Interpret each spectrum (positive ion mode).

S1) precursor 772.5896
**high** 184.074 [C5H15NO4P+]
**mid** 267.087, 285.097, 86.097 [C5H12N+]
**low** 221.082 [C12H13O4+], 249.076 [C13H13O5+], 81.070 [C6H9+], 95.086 [C7H11+], 89.060, 185.077, 57.070 [C4H9+], 71.086 [C5H11+], 341.160, 79.055 [C6H7+], 67.055 [C5H7+], 59.050 [C3H7O+], 385.275 [C25H37O3+]
Annotation?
Formula only (level 4): ion C43H83NO8P+; adduct uncertain. RT 6.9 min.

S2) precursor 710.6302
**high** 95.086 [C7H11+], 57.070 [C4H9+], 411.347 [C25H47O4+], 81.070 [C6H9+], 71.086 [C5H11+]
**mid** 109.101 [C8H13+], 85.101 [C6H13+], 67.055 [C5H7+], 83.086 [C6H11+], 69.070 [C5H9+], 439.379 [C27H51O4+], 493.426 [C31H57O4+], 97.101 [C7H13+], 155.143 [C10H19O+], 412.351, 521.457 [C33H61O4+], 55.055 [C4H7+], 123.117 [C9H15+], 135.117 [C10H15+], 121.101 [C9H13+], 183.175 [C12H23O+], 465.395 [C29H53O4+]
**low** 467.410 [C29H55O4+], 137.133 [C10H17+], 93.070 [C7H9+], 437.363 [C27H49O4+], 107.086 [C8H11+], 111.117 [C8H15+]
Identity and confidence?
Lipid: TG 40:1 (C43H80O6, [M+NH4]+). RT 6.9 min.

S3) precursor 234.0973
**high** 73.029 [C3H5O2+]
**mid** 188.092 [C8H14NO4+], 234.098 [precursor]
**low** 116.071 [C5H10NO2+], 151.033, 189.096
Identity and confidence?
The ion is C9H16NO6+. Likely class: Carboxylic acids and derivatives. Confidence 0.99. RT 6.6 min.
Structure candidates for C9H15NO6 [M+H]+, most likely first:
2-[bis(2-formyloxyethyl)amino]ethyl formate, O=COCCN(CCOC=O)CCOC=O (0.42)
3-[bis(2-formyloxyethyl)amino]propanoic acid, O=COCCN(CCOC=O)CCC(=O)O (0.05)
3-[bis(2-carboxyethyl)amino]propanoic acid, O=C(O)CCN(CCC(=O)O)CCC(=O)O (0.04)
other (0.49)

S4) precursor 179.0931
**high** 137.082 [C6H9N4+]
**mid** 95.061 [C5H7N2+], 179.093 [precursor], 161.082 [C8H9N4+]
**low** 138.086, 96.056 [C4H6N3+], 136.087 [C7H10N3+], 110.072 [C5H8N3+], 97.040 [C4H5N2O+], 56.014 [C2H2NO+], 120.056 [C6H6N3+], 68.050 [C4H6N+], 99.055 [C4H7N2O+], 138.103
What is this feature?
The ion is C8H11N4O+. Confidence 0.96. RT 7.3 min.

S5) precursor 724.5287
**high** 95.086 [C7H11+], 81.070 [C6H9+], 67.055 [C5H7+], 184.074 [C5H15NO4P+]
**mid** 57.070 [C4H9+], 109.101 [C8H13+], 79.055 [C6H7+], 361.274 [C23H37O3+], 71.086 [C5H11+], 93.070 [C7H9+], 83.086 [C6H11+], 107.086 [C8H11+], 337.274 [C21H37O3+], 133.101 [C10H13+], 91.054 [C7H7+], 121.101 [C9H13+], 119.086 [C9H11+], 69.070 [C5H9+], 105.070 [C8H9+], 135.117 [C10H15+], 85.101 [C6H13+], 97.101 [C7H13+], 131.086 [C10H11+], 55.055 [C4H7+], 266.284 [C18H36N+], 257.212 [C15H29O3+], 411.345, 123.117 [C9H15+]
Annotation?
The ion is C41H75NO7P+. Likely class: Glycerophospholipids. Confidence 0.99. RT 6.6 min.

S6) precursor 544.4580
**high** 327.253 [C19H35O4+], 71.086 [C5H11+], 355.285 [C21H39O4+], 95.086 [C7H11+], 57.070 [C4H9+]
**mid** 99.081 [C6H11O+], 411.348 [C25H47O4+], 85.101 [C6H13+], 81.070 [C6H9+], 155.143 [C10H19O+], 109.101 [C8H13+], 328.257, 299.222 [C17H31O4+], 183.175 [C12H23O+], 83.086 [C6H11+], 356.288, 67.055 [C5H7+], 412.351
**low** 71.050 [C4H7O+], 300.226, 137.133 [C10H17+], 439.380 [C27H51O4+], 72.089, 69.070 [C5H9+], 123.117 [C9H15+], 96.089, 127.112 [C8H15O+], 55.055 [C4H7+]
Which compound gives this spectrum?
Likely formula C31H58O6 ([M+NH4]+, ion C31H62NO6+). Likely class: Glycerolipids. Confidence 0.99. RT 6.9 min.

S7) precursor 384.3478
**high** 338.342 [C22H44NO+]
**mid** 83.086 [C6H11+], 69.070 [C5H9+], 339.346, 321.316 [C22H41O+], 97.101 [C7H13+], 57.070 [C4H9+], 95.086 [C7H11+], 81.070 [C6H9+], 71.086 [C5H11+], 303.305 [C22H39+], 109.101 [C8H13+], 111.117 [C8H15+], 135.117 [C10H15+], 121.102 [C9H13+], 85.101 [C6H13+], 114.091 [C6H12NO+]
**low** 55.055 [C4H7+], 107.086 [C8H11+], 123.117 [C9H15+], 100.076 [C5H10NO+], 97.065 [C6H9O+], 149.133 [C11H17+], 125.096 [C8H13O+], 67.055 [C5H7+], 128.107 [C7H14NO+], 163.148 [C12H19+], 304.308
What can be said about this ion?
Likely formula C23H45NO3 ([M+H]+, ion C23H46NO3+). Confidence 0.98. RT 6.8 min.

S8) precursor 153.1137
**high** 112.087 [C5H10N3+], 153.114 [precursor]
**mid** 112.051, 136.087 [C7H10N3+], 111.092 [C6H11N2+], 110.072 [C5H8N3+], 95.061 [C5H7N2+], 70.066 [C4H8N+], 111.067 [C4H7N4+], 85.076 [C4H9N2+], 111.079, 109.076 [C6H9N2+], 71.061 [C3H7N2+], 85.040, 72.045, 70.040, 97.076 [C5H9N2+]
**low** 59.061 [C2H7N2+], 69.045 [C3H5N2+], 138.066, 72.081 [C4H10N+], 83.061 [C4H7N2+], 68.050 [C4H6N+], 114.103 [C5H12N3+], 113.090, 122.071 [C6H8N3+], 56.050 [C3H6N+], 124.087 [C6H10N3+]
Best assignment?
The ion is C7H13N4+. Confidence 0.99. RT 7.2 min.

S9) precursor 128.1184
**high** 111.092 [C6H11N2+]
**mid** 70.066 [C4H8N+], 85.076 [C4H9N2+], 59.061 [C2H7N2+], 128.118 [precursor]
**low** 60.045, 112.095
Which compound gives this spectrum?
The ion is C6H14N3+. Confidence 1.00. RT 7.5 min.
Structure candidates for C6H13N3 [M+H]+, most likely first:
2-(2-methyl-4,5-dihydroimidazol-1-yl)ethanamine, CC1=NCCN1CCN (0.10)
other (0.90)

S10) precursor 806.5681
**high** 184.074 [C5H15NO4P+]
**mid** 86.097 [C5H12N+], 146.982
**low** 125.000 [C2H6O4P+]
Which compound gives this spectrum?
[M+H]+ of PC 38:6, C46H80NO8P. Confidence 0.96. RT 6.5 min.

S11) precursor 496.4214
**high** 89.060, 133.086
**mid** 283.176 [C12H27O7+], 177.112
**low** 284.179, 134.089
Which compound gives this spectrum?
Likely formula C26H54O7 ([M+NH4]+, ion C26H58NO7+). Confidence 0.92. RT 6.4 min.
Structure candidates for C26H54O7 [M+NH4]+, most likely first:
3,6,9,12,15,18-Hexaoxadotriacontan-1-ol, CCCCCCCCCCCCCCOCCOCCOCCOCCOCCOCCO (0.30)
CCCCCCCCCCCCC(C)OCCOCCOCCOCCOCCOCCO (in silico) (0.07)
other (0.63)

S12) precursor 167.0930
**high** 125.082 [C5H9N4+]
**mid** 124.087 [C6H10N3+], 167.093 [precursor]
**low** 126.086, 149.082 [C7H9N4+]
What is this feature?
The ion is C7H11N4O+. Confidence 0.98. RT 7.4 min.

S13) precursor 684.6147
**high** 95.086 [C7H11+], 57.070 [C4H9+], 71.086 [C5H11+], 81.070 [C6H9+], 85.101 [C6H13+]
**mid** 109.101 [C8H13+], 411.347 [C25H47O4+], 439.379 [C27H51O4+], 467.410 [C29H55O4+], 67.055 [C5H7+], 83.086 [C6H11+], 495.441 [C31H59O4+], 155.143 [C10H19O+], 91.057, 69.070 [C5H9+], 97.101 [C7H13+], 123.117 [C9H15+], 73.047, 183.175 [C12H23O+], 137.133 [C10H17+], 412.351, 239.056
**low** 149.060 [C9H9O2+], 496.444, 468.414, 440.382, 55.055 [C4H7+], 225.043
Which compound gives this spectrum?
Level 3: TG 38:0 | C41H78O6 | [M+NH4]+. RT 7.1 min.

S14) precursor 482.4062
**high** 89.060, 133.086
**mid** 283.176 [C12H27O7+], 177.112
**low** 57.070 [C4H9+], 310.312, 90.063, 282.280, 134.090, 451.494, 151.097 [C6H15O4+], 469.462
Identity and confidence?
Likely formula C25H52O7 ([M+NH4]+, ion C25H56NO7+). Confidence 0.90. RT 6.6 min.
Structure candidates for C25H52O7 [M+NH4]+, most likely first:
CCCCCCCCCCCCCOCCOCCOCCOCCOCCOCCO (0.28)
CCCCCCCCCCCC(C)OCCOCCOCCOCCOCCOCCO (in silico) (0.06)
other (0.66)

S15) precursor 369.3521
**high** 369.352 [precursor], 147.117 [C11H15+], 161.133 [C12H17+], 135.117 [C10H15+], 109.101 [C8H13+], 95.086 [C7H11+], 81.070 [C6H9+]
**mid** 175.148 [C13H19+], 123.117 [C9H15+], 149.133 [C11H17+], 83.086 [C6H11+], 121.101 [C9H13+], 107.086 [C8H11+], 119.086 [C9H11+], 97.101 [C7H13+], 133.101 [C10H13+], 69.070 [C5H9+], 215.180 [C16H23+], 57.070 [C4H9+], 71.086 [C5H11+], 189.164 [C14H21+], 93.070 [C7H9+], 105.070 [C8H9+], 111.117 [C8H15+], 243.211 [C18H27+], 201.164 [C15H21+], 163.148 [C12H19+], 85.101 [C6H13+]
Which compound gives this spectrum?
The ion is C27H45+. Likely class: Steroids and steroid derivatives. Confidence 1.00. RT 7.3 min.

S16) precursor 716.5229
**high** 95.086 [C7H11+], 81.070 [C6H9+], 184.074 [C5H15NO4P+], 67.055 [C5H7+], 57.070 [C4H9+]
**mid** 71.086 [C5H11+], 109.101 [C8H13+], 83.086 [C6H11+], 69.070 [C5H9+], 85.101 [C6H13+], 93.070 [C7H9+], 97.101 [C7H13+], 575.503 [C37H67O4+], 79.055 [C6H7+], 123.117 [C9H15+], 107.086 [C8H11+], 55.055 [C4H7+], 121.101 [C9H13+], 135.117 [C10H15+]
**low** 576.507, 149.133 [C11H17+], 119.086 [C9H11+], 91.892, 282.280 [C18H36NO+], 86.097 [C5H12N+], 91.054 [C7H7+], 137.133 [C10H17+], 306.280 [C20H36NO+]
Annotation?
The ion is C39H75NO8P+. Likely class: Glycerophospholipids. Confidence 1.00. RT 7.1 min.

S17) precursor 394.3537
**high** 195.123 [C8H19O5+], 89.060
**mid** 133.086, 177.112
**low** 151.097 [C6H15O4+], 196.127, 134.090, 57.070 [C4H9+], 107.071 [C4H11O3+], 188.808, 173.001, 230.795, 147.035, 85.101 [C6H13+], 186.087, 151.882
What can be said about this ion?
Likely formula C21H44O5 ([M+NH4]+, ion C21H48NO5+). Likely class: Organooxygen compounds. Confidence 0.97. RT 7.0 min.
Structure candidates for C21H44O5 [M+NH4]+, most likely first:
2-[2-[2-(2-tridecoxyethoxy)ethoxy]ethoxy]ethanol, CCCCCCCCCCCCCOCCOCCOCCOCCO (0.13)
2-[2-[2-(2-tridecan-7-yloxyethoxy)ethoxy]ethoxy]ethanol, CCCCCCC(CCCCCC)OCCOCCOCCOCCO (0.06)
CCCCCCCCCCCC(C)OCCOCCOCCOCCO (in silico) (0.04)
other (0.77)

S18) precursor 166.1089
**high** 125.082 [C5H9N4+]
**mid** 124.087 [C6H10N3+], 166.109 [precursor]
**low** 83.024, 149.082 [C7H9N4+], 150.103, 83.061 [C4H7N2+]
Best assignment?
The ion is C7H12N5+. Confidence 1.00. RT 7.4 min.

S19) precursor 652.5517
**high** 355.285 [C21H39O4+], 95.086 [C7H11+], 81.070 [C6H9+]
**mid** 67.055 [C5H7+], 71.086 [C5H11+], 71.050 [C4H7O+], 109.101 [C8H13+], 57.070 [C4H9+], 407.316 [C25H43O4+], 356.288, 69.070 [C5H9+], 93.070 [C7H9+], 83.086 [C6H11+], 85.101 [C6H13+], 123.117 [C9H15+], 97.101 [C7H13+], 135.117 [C10H15+], 79.055 [C6H7+], 107.086 [C8H11+]
**low** 408.320, 264.269 [C18H34N+], 55.055 [C4H7+], 121.101 [C9H13+], 99.081 [C6H11O+], 353.269 [C21H37O4+], 211.206 [C14H27O+], 137.133 [C10H17+], 111.117 [C8H15+]
Annotation?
triacylglycerol; TG 36:2; C39H70O6; [M+NH4]+. RT 7.0 min.

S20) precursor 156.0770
**high** 98.048, 139.074 [C6H9N3O+•]
**mid** 110.071 [C5H8N3+], 138.066 [C6H8N3O+], 69.045 [C3H5N2+], 114.103
**low** 114.066 [C4H8N3O+], 138.103, 97.076 [C5H9N2+], 87.055 [C3H7N2O+], 140.078, 111.092, 70.066 [C4H8N+], 85.076 [C4H9N2+], 112.087 [C5H10N3+]
What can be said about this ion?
Likely formula C6H9N3O2 ([M+H]+, ion C6H10N3O2+). Confidence 0.89. RT 7.5 min.

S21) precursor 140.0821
**high** 98.071 [C4H8N3+], 58.029 [C2H4NO+]
**mid** 122.071 [C6H8N3+], 140.082 [precursor], 99.055 [C4H7N2O+], 95.061 [C5H7N2+], 81.045 [C4H5N2+], 57.045 [C2H5N2+], 98.048, 97.076 [C5H9N2+]
**low** 99.092, 56.050 [C3H6N+], 123.092, 71.061 [C3H7N2+], 74.097, 59.061 [C2H7N2+], 99.075, 116.972, 82.065 [C5H8N+]
Annotation?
The ion is C6H10N3O+. Confidence 0.99. RT 7.3 min.

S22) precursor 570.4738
**high** 381.301 [C23H41O4+], 57.070 [C4H9+], 383.316 [C23H43O4+], 71.086 [C5H11+], 95.086 [C7H11+], 81.070 [C6H9+], 135.117 [C10H15+]
**mid** 353.269 [C21H37O4+], 181.050 [C9H9O4+], 109.065 [C7H9O+], 67.055 [C5H7+], 155.143 [C10H19O+], 93.070 [C7H9+], 107.086 [C8H11+], 85.101 [C6H13+], 409.332 [C25H45O4+], 109.101 [C8H13+], 384.319, 127.112 [C8H15O+], 69.070 [C5H9+], 79.054 [C6H7+], 382.304, 83.086 [C6H11+], 199.060 [C9H11O5+], 137.133 [C10H17+], 89.060, 354.272, 355.285 [C21H39O4+]
What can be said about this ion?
triacylglycerol; TG 30:1; C33H60O6; [M+NH4]+. RT 7.1 min.

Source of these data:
Acquired on: Q Exactive
Study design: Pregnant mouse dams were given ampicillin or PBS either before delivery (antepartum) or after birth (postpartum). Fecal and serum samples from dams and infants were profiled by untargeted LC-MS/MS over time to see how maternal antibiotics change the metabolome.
Sample metadata: run type: blank; method: C18 positive mode DDA Q Exactive
Title: Maternal Infant Mouse Antibiotics
Keywords: antibiotics, milk
